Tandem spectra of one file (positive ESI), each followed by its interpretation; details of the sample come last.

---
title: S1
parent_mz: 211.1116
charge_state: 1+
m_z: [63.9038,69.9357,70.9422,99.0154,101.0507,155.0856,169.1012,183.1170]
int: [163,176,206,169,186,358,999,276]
ion: [null,null,null,null,null,"C12H11+","C13H13+","C14H15+"]
-> Ion formula C15H15O+; adduct and structure open. Observed at 3.8 min.
Possible structures for C15H14O [M+H]+ (probability): 3-phenyl-2,3,3a,7a-tetrahydroinden-1-one, O=C1CC(c2ccccc2)C2C=CC=CC12 0.09 | 3,6-Dimethyl-9H-xanthene, Cc1ccc2c(c1)Oc1cc(C)ccc1C2 0.05 | 9-methyl-3,4-dihydro-1H-anthracen-2-one, Cc1c2c(cc3ccccc13)CCC(=O)C2 0.04 | not listed 0.82

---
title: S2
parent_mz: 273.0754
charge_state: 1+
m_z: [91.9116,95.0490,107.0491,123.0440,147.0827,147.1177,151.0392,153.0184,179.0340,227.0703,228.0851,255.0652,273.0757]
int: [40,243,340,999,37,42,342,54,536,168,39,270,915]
ion: [null,"C6H7O+","C7H7O+","C7H7O2+",null,null,"C8H7O3+","C7H5O4+","C9H7O4+","C14H11O3+",null,"C15H11O4+","C15H13O5+ precursor"]
-> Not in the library, but it fragments like Dihydrodaidzein (O=C1c2ccc(O)cc2OCC1c1ccc(O)cc1) offset by +15.9949 = +O. That gives C15H12O5 ([M+H]+). Probably an extra oxygen (hydroxylated or oxidized form); the site is not known. The scaffold is a hypothesis. Observed at 4.0 min.

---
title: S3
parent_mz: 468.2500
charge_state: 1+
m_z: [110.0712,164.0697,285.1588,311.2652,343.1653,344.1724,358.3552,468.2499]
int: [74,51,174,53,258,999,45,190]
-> No annotation. Observed at 3.8 min.

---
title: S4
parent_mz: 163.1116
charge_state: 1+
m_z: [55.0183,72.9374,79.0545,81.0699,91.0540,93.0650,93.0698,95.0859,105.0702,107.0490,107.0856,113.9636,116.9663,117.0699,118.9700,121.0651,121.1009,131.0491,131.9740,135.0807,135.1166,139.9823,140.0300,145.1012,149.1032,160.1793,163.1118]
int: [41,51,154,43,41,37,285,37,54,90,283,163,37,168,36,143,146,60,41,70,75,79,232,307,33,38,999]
ion: ["C3H3O+",null,"C6H7+","C6H9+","C7H7+",null,"C7H9+","C7H11+","C8H9+","C7H7O+","C8H11+",null,null,"C9H9+",null,"C8H9O+","C9H13+",null,null,"C9H11O+","C10H15+",null,null,"C11H13+",null,null,"C11H15O+ precursor"]
-> Ion formula C11H15O+; adduct and structure open. Observed at 3.9 min.

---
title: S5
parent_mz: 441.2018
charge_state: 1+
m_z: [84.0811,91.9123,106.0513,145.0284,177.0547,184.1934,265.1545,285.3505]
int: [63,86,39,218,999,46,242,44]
ion: ["C5H10N+",null,null,"C9H5O2+","C10H9O3+ feruloyl acylium",null,"C14H21N2O3+ (*NCCCCNC(=O)C=Cc1ccc(O)c(OC)c1)",null]
-> [M+H]+ of C24H28N2O6: Diferuloyl putrescine, COc1cc(C=CC(=O)NCCCCNC(=O)C=Cc2ccc(O)c(OC)c2)ccc1O. Likely class: Cinnamic acids and derivatives. Observed at 4.0 min.
Possible structures for C24H28N2O6 [M+H]+ (probability): Diferuloyl putrescine, COc1cc(C=CC(=O)NCCCCNC(=O)C=Cc2ccc(O)c(OC)c2)ccc1O 0.92 | not listed 0.08

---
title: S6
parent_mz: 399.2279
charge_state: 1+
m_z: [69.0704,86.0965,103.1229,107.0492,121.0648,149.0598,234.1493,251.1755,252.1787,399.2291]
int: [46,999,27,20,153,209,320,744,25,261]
ion: ["C5H9+","C5H12N+",null,null,"C8H9O+","C9H9O2+","C14H20NO2+","C14H23N2O2+",null,"C23H31N2O4+ precursor"]
-> C23H31N2O4+; most likely C23H30N2O4 as [M+H]+. No structure assigned. Likely class: Phenols. Observed at 3.7 min.

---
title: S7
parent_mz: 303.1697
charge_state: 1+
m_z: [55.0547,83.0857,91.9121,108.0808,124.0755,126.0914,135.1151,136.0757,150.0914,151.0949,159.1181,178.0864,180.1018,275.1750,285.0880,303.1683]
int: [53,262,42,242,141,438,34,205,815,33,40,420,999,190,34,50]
ion: ["C4H7+","C6H11+",null,"C7H10N+","C7H10NO+","C7H12NO+",null,"C8H10NO+","C9H12NO+",null,null,"C10H12NO2+","C10H14NO2+","C16H23N2O2+",null,"C17H23N2O3+ precursor"]
-> Ion formula C17H23N2O3+; adduct and structure open. Observed at 3.7 min.

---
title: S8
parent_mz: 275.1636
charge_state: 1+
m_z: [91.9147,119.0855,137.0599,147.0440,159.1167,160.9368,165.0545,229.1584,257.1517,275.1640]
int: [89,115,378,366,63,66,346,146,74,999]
ion: [null,"C9H11+","C8H9O2+","C9H7O2+","C12H15+",null,"C9H9O3+","C16H21O+",null,"C17H23O3+ precursor"]
-> Ion formula C17H23O3+; adduct and structure open. Observed at 4.0 min.

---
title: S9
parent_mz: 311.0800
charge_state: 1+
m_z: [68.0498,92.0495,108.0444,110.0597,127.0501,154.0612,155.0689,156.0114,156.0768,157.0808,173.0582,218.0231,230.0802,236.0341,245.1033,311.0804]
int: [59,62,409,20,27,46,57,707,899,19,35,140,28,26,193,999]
ion: [null,"C6H6N+","C6H6NO+","C6H8NO+","C5H7N2O2+","C6H8N3O2+",null,"C6H6NO2S+","C6H10N3O2+",null,null,"C6H8N3O4S+",null,null,"C12H13N4O2+","C12H15N4O4S+ precursor"]
-> C12H14N4O4S, seen as [M+H]+. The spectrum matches Sulfadimethoxine, COc1cc(NS(=O)(=O)c2ccc(N)cc2)nc(OC)n1 (MSI level 2). Could also be Sulfadoxine (COc1ncnc(NS(=O)(=O)c2ccc(N)cc2)c1OC). Belongs to Benzenoids > Benzene and substituted derivatives. Observed at 3.6 min.

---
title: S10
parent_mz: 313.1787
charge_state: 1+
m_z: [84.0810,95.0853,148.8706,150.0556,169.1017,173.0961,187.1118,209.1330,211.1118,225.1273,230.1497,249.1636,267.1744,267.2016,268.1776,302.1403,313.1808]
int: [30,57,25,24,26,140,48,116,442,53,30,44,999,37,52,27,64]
ion: [null,"C7H11+",null,null,null,"C12H13O+","C13H15O+","C16H17+","C15H15O+","C16H17O+",null,"C19H21+","C19H23O+",null,null,null,"C20H25O3+ precursor"]
-> Ion formula C20H25O3+; adduct and structure open. Observed at 3.8 min.
Possible structures for C20H24O3 [M+H]+ (probability): C=C(C)c1ccc2c(c1)C(=O)CC1C(C)(C(=O)O)CCCC21C (in silico) 0.06 | CC(C)c1ccc2c(c1)C(=O)C1OC(=O)C3(C)CCCC2(C)C13 (in silico) 0.04 | CCc1c(C)ccc2c1C(=O)CC1C3(C)CCCC21COC3=O 0.04 | CC(C)c1ccc2c(c1)C(=O)CC1C23CCC(OC3=O)C1(C)C 0.03 | not listed 0.83

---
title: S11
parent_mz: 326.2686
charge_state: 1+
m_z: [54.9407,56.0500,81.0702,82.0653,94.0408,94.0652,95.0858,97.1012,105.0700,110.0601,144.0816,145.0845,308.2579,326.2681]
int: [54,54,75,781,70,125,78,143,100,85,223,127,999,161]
ion: [null,"C3H6N+","C6H9+","C5H8N+",null,"C6H8N+","C7H11+","C7H13+","C8H9+","C6H8NO+","C10H10N+",null,"C19H34NO2+","C19H36NO3+ precursor"]
-> Ion formula C19H36NO3+; adduct and structure open. Observed at 3.9 min.

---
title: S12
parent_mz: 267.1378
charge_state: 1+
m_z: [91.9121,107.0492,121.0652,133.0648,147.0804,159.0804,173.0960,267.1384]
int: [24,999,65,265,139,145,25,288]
ion: [null,"C7H7O+","C8H9O+","C9H9O+","C10H11O+","C11H11O+",null,"C18H19O2+ precursor"]
-> Ion formula C18H19O2+; adduct and structure open. Observed at 3.7 min.

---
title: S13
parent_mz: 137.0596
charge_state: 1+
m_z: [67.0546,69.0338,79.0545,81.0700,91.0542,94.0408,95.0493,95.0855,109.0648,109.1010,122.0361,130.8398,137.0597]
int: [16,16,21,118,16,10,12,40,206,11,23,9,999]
ion: ["C5H7+","C4H5O+","C6H7+","C6H9+","C7H7+",null,"C6H7O+",null,"C7H9O+",null,"C7H6O2+•",null,"C8H9O2+ precursor"]
-> Ion formula C8H9O2+; adduct and structure open. Observed at 3.9 min.

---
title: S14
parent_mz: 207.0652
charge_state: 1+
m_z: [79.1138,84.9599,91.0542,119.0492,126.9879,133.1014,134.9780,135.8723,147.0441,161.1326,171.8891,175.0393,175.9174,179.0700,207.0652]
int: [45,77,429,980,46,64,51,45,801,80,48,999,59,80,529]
ion: [null,null,"C7H7+ benzyl/tropylium","C8H7O+",null,null,null,null,"C9H7O2+ coumaroyl acylium",null,null,"C10H7O3+",null,"C10H11O3+","C11H11O4+ precursor"]
-> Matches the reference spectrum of Sinapic acid. Formula C11H12O5, ion [M+H-H2O]+, structure COc1cc(C=CC(=O)O)cc(OC)c1O. Class: Phenylpropanoids and polyketides / Cinnamic acids and derivatives. Observed at 4.0 min.

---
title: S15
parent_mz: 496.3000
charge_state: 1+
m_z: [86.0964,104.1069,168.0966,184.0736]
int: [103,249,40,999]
ion: ["C5H12N+","C5H14NO+",null,"C5H15NO4P+"]
-> Lipid PC 15:0 (C23H46NO8P, [M+H]+); chains and positions are not fixed. Observed at 3.7 min.

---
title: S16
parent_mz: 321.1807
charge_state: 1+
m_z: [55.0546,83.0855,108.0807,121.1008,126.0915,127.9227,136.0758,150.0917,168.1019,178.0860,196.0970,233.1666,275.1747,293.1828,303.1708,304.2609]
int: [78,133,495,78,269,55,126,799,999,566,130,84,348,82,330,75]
ion: ["C4H7+","C6H11+","C7H10N+","C9H13+","C7H12NO+",null,"C8H10NO+","C9H12NO+","C9H14NO2+","C10H12NO2+","C10H14NO3+",null,"C16H23N2O2+",null,"C17H23N2O3+",null]
-> C17H25N2O4+; most likely C17H24N2O4 as [M+H]+. No structure assigned. Observed at 3.7 min.

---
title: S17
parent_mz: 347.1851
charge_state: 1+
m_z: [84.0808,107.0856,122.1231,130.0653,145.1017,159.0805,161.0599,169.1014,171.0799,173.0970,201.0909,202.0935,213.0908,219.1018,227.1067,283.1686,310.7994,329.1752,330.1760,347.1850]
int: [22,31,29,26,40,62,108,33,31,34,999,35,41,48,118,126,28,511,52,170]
ion: [null,null,null,null,"C11H13+","C11H11O+","C10H9O2+",null,null,null,"C13H13O2+",null,"C14H13O2+","C13H15O3+","C15H15O2+","C19H23O2+",null,"C20H25O4+",null,"C20H27O5+ precursor"]
-> Ion formula C20H27O5+; adduct and structure open. Likely class: Prenol lipids. Observed at 4.0 min.

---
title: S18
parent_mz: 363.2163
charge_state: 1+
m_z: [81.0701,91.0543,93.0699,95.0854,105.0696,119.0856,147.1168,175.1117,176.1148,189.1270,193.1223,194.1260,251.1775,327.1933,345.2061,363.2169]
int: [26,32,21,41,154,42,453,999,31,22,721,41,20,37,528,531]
ion: [null,null,null,"C7H11+","C8H9+","C9H11+","C11H15+","C12H15O+",null,null,"C12H17O2+",null,null,null,"C21H29O4+","C21H31O5+ precursor"]
-> Ion formula C21H31O5+; adduct and structure open. Observed at 3.6 min.
Possible structures for C21H30O5 [M+H]+ (probability): Poststerone, CC(=O)C1CCC2(O)C3=CC(=O)C4CC(O)C(O)CC4(C)C3CCC12C 0.12 | Chaetopenoid D, CCC(C=CC=CC(=O)OC1C=CC2=CC(O)C(O)CC2(C)C1C)CO 0.11 | not listed 0.77

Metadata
Organism: Mus musculus
Instrument: Q Exactive
Sample metadata: strain: C57BL/6N; latitude and longitude as deposited: 40.10 N, 107.25 W; setting: chronic disruption of rhythms; method: C18 reverse phase, positive mode, Q Exactive; social defeat: SHC; time: day -1; treatment: vehicle (borate-buffered saline); material: feces
Study: ONR Primary - Stool
